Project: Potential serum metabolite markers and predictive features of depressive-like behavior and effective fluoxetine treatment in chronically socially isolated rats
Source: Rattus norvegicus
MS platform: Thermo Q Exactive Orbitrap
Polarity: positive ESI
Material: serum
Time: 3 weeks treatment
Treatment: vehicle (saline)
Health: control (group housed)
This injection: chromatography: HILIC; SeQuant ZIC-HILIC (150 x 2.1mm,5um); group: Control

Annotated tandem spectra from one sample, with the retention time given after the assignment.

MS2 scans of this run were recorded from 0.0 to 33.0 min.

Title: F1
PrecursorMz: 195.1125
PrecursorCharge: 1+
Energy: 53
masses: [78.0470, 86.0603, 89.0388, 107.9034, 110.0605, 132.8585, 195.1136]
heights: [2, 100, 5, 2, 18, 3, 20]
ann: [null, "C4H8NO+ (C6H7NO lost)", "C7H5+ (C3H10N2O2 lost)", null, "C6H8NO+ (C4H7NO lost)", null, "precursor"]
Annotation: Composition C10H15N2O2+; not identified further. RT 2.87 min.

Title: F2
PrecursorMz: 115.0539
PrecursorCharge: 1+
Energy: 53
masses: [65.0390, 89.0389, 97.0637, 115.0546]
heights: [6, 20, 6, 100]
ann: ["C5H5+ (C4H2 lost)", "C7H5+ (C2H2 lost)", null, "precursor"]
Annotation: Composition C9H7+; not identified further. May be an in-source fragment. RT 2.16 min.

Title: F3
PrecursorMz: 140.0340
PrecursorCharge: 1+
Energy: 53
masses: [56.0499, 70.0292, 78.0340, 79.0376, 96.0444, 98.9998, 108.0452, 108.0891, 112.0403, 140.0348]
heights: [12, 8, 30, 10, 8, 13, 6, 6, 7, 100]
ann: ["C3H6N+ (C3O3 lost)", "C3H4NO+ (C3H2O2 lost)", "C5H4N+ (CH2O3 lost)", null, "C5H6NO+ (CO2 lost)", null, null, null, "C5H6NO2+ (CO lost)", "precursor"]
Annotation: Likely formula C6H5NO3 ([M+H]+, ion C6H6NO3+). RT 2.82 min.

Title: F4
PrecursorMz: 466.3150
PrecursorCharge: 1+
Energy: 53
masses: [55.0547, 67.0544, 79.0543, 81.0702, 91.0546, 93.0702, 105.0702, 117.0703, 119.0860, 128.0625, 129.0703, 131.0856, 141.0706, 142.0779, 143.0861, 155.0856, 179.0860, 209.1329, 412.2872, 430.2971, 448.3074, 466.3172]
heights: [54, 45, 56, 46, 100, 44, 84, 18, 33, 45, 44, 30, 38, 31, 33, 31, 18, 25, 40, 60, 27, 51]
ann: ["C4H7+", "C5H7+", "C6H7+", "C6H9+", "C7H7+", "C7H9+", "C8H9+", "C9H9+", "C9H11+", "C10H8+•", "C10H9+", "C10H11+", "C11H9+", "C11H10+•", "C11H11+", "C12H11+", "C14H11+", "C16H17+", "C26H38NO3+ (3 H2O lost)", "C26H40NO4+ (2 H2O lost)", "C26H42NO5+ (H2O lost)", "precursor"]
Annotation: Composition C26H44NO6+; not identified further. Class: Steroids and steroid derivatives. RT 2.92 min.

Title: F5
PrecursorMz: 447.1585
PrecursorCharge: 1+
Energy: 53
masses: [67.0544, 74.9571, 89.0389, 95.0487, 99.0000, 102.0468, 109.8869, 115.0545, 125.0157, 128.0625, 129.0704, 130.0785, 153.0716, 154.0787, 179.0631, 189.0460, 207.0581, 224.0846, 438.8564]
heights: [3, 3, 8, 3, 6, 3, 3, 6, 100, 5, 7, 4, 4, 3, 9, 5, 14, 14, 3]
ann: [null, null, "C7H5+", null, "C5H4Cl+", null, null, "C9H7+", "C7H6Cl+", null, "C10H9+", null, null, null, "C11H12Cl+", null, "C12H12ClO+", "C12H15ClNO+", null]
Annotation: Composition C24H29Cl2N2O2+; not identified further. RT 2.20 min.
Ranked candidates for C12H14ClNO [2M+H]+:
  0.30 Norketamine, NC1(c2ccccc2Cl)CCCCC1=O
  0.70 none of these

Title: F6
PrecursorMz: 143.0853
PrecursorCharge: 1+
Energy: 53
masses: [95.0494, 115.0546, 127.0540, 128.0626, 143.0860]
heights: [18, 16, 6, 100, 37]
ann: [null, "C9H7+ (C2H4 lost)", "C10H7+ (CH4 lost)", "C10H8+•", "precursor"]
Annotation: Composition C11H11+; not identified further. RT 2.21 min.
